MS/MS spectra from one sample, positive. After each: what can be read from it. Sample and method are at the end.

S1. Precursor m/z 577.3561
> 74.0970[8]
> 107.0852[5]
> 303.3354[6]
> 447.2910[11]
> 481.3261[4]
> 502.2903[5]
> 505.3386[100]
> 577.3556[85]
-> Ion C27H54NaO11+, likely [M+Na]+ of C27H54O11; structure open. This ion alone may not settle the call. Estimated probability 0.92. Retention time: 7.8 min.
Fragment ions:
  m/z 107.0852 C8H11+
  m/z 505.3386 C26H49O9+
  m/z 577.3556 C27H54NaO11+ (precursor)

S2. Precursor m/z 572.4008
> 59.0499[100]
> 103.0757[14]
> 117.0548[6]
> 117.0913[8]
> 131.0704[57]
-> Ion C27H58NO11+, likely [M+NH4]+ of C27H54O11; structure open. Estimated probability 0.98. Retention time: 7.8 min.
Fragment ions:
  m/z 59.0499 C3H7O+
  m/z 103.0757 C5H11O2+
  m/z 117.0548 C5H9O3+
  m/z 117.0913 C6H13O2+
  m/z 131.0704 C6H11O3+
Chance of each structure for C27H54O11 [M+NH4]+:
  CC(O)COC(C)COC(C)COC(C)COC(C)COC(C)COC(C)COC(C)COC(C)C(=O)O (in silico) 0.10
  CC(O)COC(C)COC(C)COC(C)C(=O)OC(C)COC(C)COC(C)COC(C)COC(C)CO 0.08
  CC(O)COC(C)COC(C)COC(C)COC(C)COC(C)COC(C)COC(C)COCCC(=O)O 0.07
  other 0.75

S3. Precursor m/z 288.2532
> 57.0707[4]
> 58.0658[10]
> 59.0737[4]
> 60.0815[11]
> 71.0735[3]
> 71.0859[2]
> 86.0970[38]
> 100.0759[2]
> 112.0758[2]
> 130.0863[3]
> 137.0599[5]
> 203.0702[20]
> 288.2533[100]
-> The ion is C16H34NO3+. Estimated probability 1.00. Retention time: 7.8 min.
Fragment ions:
  m/z 57.0707 C4H9+
  m/z 58.0658 C3H8N+
  m/z 60.0815 C3H10N+
  m/z 71.0859 C5H11+
  m/z 86.0970 C5H12N+
  m/z 100.0759 C5H10NO+
  m/z 112.0758 C6H10NO+
  m/z 130.0863 C6H12NO2+
  m/z 288.2533 C16H34NO3+ (precursor)

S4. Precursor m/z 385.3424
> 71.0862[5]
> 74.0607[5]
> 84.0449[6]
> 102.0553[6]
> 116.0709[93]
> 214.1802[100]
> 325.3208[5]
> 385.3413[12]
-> Ion C22H45N2O3+, likely [M+H]+ of C22H44N2O3; structure open. Likely class: Organonitrogen compounds. Estimated probability 0.99. Retention time: 7.8 min.
Fragment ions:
  m/z 71.0862 C5H11+
  m/z 74.0607 C3H8NO+
  m/z 84.0449 C4H6NO+
  m/z 102.0553 C4H8NO2+
  m/z 116.0709 C5H10NO2+
  m/z 214.1802 C12H24NO2+
  m/z 385.3413 C22H45N2O3+ (precursor)

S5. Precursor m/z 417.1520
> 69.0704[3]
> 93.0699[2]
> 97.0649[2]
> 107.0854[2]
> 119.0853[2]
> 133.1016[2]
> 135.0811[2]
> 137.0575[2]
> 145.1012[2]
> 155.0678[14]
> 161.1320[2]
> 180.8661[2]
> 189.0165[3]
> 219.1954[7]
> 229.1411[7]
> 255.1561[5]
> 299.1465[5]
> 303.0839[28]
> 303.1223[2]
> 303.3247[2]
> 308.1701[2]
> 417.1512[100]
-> Ion C20H26NaO8+, likely [M+Na]+ of C20H26O8; structure open. Estimated probability 0.98. Retention time: 7.8 min.
Fragment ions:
  m/z 69.0704 C5H9+
  m/z 93.0699 C7H9+
  m/z 97.0649 C6H9O+
  m/z 107.0854 C8H11+
  m/z 119.0853 C9H11+
  m/z 133.1016 C10H13+
  m/z 135.0811 C9H11O+
  m/z 137.0575 C6H10NaO2+
  m/z 145.1012 C11H13+
  m/z 155.0678 C6H12NaO3+
  m/z 161.1320 C12H17+
  m/z 189.0165 C8H6NaO4+
  m/z 303.0839 C14H16NaO6+
  m/z 303.1223 C17H19O5+
  m/z 417.1512 C20H26NaO8+ (precursor)
Chance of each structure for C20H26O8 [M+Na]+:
  6-[2-(5-carboxypentoxycarbonyl)benzoyl]oxyhexanoic acid, O=C(O)CCCCCOC(=O)c1ccccc1C(=O)OCCCCCC(=O)O 0.35
  bis(2-hydroxyhexanoyl) benzene-1,2-dicarboxylate, CCCCC(O)C(=O)OC(=O)c1ccccc1C(=O)OC(=O)C(O)CCCC 0.12
  CC(C)(C)C(OC(=O)c1ccccc1C(=O)OC(C(=O)O)C(C)(C)C)C(=O)O 0.06
  other 0.47

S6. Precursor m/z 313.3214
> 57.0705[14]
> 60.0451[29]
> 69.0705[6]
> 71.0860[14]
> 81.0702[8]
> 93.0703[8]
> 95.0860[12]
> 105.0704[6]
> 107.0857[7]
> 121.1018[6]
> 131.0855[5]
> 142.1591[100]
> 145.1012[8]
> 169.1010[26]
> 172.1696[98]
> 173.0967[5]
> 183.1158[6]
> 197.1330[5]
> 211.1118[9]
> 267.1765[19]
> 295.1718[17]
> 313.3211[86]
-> Ion C19H41N2O+, likely [M+H]+ of C19H40N2O; structure open. Likely class: Carboxylic acids and derivatives. Estimated probability 0.97. Retention time: 7.8 min.
Fragment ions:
  m/z 57.0705 C4H9+
  m/z 60.0451 C2H6NO+
  m/z 69.0705 C5H9+
  m/z 71.0860 C5H11+
  m/z 81.0702 C6H9+
  m/z 93.0703 C7H9+
  m/z 95.0860 C7H11+
  m/z 105.0704 C8H9+
  m/z 107.0857 C8H11+
  m/z 121.1018 C9H13+
  m/z 142.1591 C9H20N+
  m/z 172.1696 C10H22NO+
  m/z 313.3211 C19H41N2O+ (precursor)

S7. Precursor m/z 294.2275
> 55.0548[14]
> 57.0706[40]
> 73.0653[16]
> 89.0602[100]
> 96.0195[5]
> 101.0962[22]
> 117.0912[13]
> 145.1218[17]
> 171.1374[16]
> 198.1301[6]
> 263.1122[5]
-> The ion is C14H32NO5+. Estimated probability 0.99. Retention time: 7.9 min.
Fragment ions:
  m/z 55.0548 C4H7+
  m/z 57.0706 C4H9+
  m/z 73.0653 C4H9O+
  m/z 89.0602 C4H9O2+
  m/z 101.0962 C6H13O+
  m/z 117.0912 C6H13O2+
  m/z 145.1218 C8H17O2+
Chance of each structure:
  1-[2-[2-[2-(2-ethenoxyethoxy)ethoxy]ethoxy]ethoxy]butane, C=COCCOCCOCCOCCOCCCC as [M+NH4]+ 0.48
  2-[2-[2-[2-(2-butoxyethoxy)ethoxy]ethoxy]ethoxy]ethanamine, CCCCOCCOCCOCCOCCOCCN as [M+H]+ 0.06
  other 0.46

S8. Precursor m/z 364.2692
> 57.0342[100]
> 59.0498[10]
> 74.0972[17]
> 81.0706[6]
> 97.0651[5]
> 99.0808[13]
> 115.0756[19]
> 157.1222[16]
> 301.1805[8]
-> Ion C18H38NO6+, likely [M+NH4]+ of C18H34O6; structure open. Estimated probability 0.95. Retention time: 7.9 min.
Fragment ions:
  m/z 57.0342 C3H5O+
  m/z 59.0498 C3H7O+
  m/z 81.0706 C6H9+
  m/z 97.0651 C6H9O+
  m/z 99.0808 C6H11O+
  m/z 115.0756 C6H11O2+
  m/z 157.1222 C9H17O2+

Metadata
Source given for the study: environmental samples
Acquired on: Q Exactive HF
Preparation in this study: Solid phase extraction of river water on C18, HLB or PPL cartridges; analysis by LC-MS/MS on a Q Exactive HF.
Extract: HLB solid phase extraction
Material: river water dissolved organic matter
Dataset: Optimization of Solid Phase Extraction for non-targeted LC-MS/MS analysis of river dissolved organic matter
